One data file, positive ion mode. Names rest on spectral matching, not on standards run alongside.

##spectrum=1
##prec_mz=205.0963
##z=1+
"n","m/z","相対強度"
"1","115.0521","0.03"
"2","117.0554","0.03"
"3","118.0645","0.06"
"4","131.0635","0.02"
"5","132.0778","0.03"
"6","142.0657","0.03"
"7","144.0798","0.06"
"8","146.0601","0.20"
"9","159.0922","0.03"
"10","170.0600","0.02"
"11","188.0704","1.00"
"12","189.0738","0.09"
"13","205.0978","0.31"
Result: Neutral formula C11H12N2O2 ([M+H]+); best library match Tryptophan, SMILES NC(Cc1c[nH]c2ccccc12)C(=O)O. Could also be O=C(O)CNCc1c[nH]c2ccccc12. Belongs to Organoheterocyclic compounds / Indoles and derivatives. RT 1.6 min.
Annotated peaks: 118.0645 C8H8N+ (loss of C3H5NO2) | 144.0798 C10H10N+ (loss of CH3NO2) | 146.0601 C9H8NO+ (loss of C2H5NO) | 170.0600 C11H8NO+ (loss of H2O + NH3) | 188.0704 C11H10NO2+ (loss of NH3) | 205.0978 C11H13N2O2+ precursor

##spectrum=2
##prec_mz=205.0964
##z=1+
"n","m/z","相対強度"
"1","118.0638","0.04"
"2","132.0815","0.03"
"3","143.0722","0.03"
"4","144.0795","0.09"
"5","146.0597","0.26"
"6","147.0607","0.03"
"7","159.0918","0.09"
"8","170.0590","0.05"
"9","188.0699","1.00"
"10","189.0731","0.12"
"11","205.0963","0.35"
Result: Neutral formula C11H12N2O2 ([M+H]+); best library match Tryptophan, SMILES NC(Cc1c[nH]c2ccccc12)C(=O)O. The spectrum does not separate it from O=C(O)CNCc1c[nH]c2ccccc12. (Organoheterocyclic compounds > Indoles and derivatives). RT 1.6 min.
Annotated peaks: 118.0638 C8H8N+ (loss of C3H5NO2) | 144.0795 C10H10N+ (loss of CH3NO2) | 146.0597 C9H8NO+ (loss of C2H5NO) | 159.0918 C10H11N2+ (loss of CH2O2) | 170.0590 C11H8NO+ (loss of H2O + NH3) | 188.0699 C11H10NO2+ (loss of NH3) | 205.0963 C11H13N2O2+ precursor

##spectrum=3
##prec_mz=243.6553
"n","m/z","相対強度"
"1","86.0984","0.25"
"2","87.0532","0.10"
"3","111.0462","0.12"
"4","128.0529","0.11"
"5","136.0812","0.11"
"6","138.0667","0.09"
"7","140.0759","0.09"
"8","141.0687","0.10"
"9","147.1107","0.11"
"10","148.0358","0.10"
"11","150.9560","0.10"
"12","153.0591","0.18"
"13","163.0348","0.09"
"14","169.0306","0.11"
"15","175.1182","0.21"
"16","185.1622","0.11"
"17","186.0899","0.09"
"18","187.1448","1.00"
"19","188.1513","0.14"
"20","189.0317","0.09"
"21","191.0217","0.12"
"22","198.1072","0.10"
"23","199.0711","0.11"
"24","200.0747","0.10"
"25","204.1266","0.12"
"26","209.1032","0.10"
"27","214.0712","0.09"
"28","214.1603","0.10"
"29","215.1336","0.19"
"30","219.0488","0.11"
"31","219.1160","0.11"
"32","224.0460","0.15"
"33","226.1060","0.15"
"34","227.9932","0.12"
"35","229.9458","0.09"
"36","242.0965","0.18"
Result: No confident match or formula. RT 1.6 min.

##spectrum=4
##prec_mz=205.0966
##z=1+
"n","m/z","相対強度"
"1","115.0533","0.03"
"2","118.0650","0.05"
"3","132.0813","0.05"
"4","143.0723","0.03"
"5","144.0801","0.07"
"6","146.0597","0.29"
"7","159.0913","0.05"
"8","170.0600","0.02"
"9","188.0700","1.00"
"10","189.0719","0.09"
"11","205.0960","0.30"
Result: [M+H]+ of Tryptophan (C11H12N2O2); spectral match. c1(CC(N)C(=O)O)c[nH]c2ccccc12 Could also be O=C(O)CNCc1c[nH]c2ccccc12. (Organoheterocyclic compounds > Indoles and derivatives). RT 1.7 min.
Annotated peaks: 118.0650 C8H8N+ (loss of C3H5NO2) | 144.0801 C10H10N+ (loss of CH3NO2) | 146.0597 C9H8NO+ (loss of C2H5NO) | 159.0913 C10H11N2+ (loss of CH2O2) | 170.0600 C11H8NO+ (loss of H2O + NH3) | 188.0700 C11H10NO2+ (loss of NH3) | 205.0960 C11H13N2O2+ precursor

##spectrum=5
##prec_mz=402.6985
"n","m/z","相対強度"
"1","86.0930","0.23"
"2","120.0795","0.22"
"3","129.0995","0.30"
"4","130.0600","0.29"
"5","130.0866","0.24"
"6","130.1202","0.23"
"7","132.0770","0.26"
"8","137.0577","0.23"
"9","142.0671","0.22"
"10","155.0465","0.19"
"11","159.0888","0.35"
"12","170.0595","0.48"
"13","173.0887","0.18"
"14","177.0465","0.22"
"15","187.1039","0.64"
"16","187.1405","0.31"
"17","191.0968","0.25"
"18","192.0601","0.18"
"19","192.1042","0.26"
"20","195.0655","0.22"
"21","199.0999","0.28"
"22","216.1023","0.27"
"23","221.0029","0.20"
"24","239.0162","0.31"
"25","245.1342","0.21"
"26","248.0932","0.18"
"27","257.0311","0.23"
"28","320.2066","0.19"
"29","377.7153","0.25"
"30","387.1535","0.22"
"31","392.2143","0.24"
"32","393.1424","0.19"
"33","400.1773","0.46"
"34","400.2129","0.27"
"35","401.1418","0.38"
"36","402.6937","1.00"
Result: Unknown. RT 1.8 min.

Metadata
Source: Mus musculus
Acquired on: maXis
Sample: material: feces; treatment: control with PIC
Project: CalTech murine model autism study
Tags: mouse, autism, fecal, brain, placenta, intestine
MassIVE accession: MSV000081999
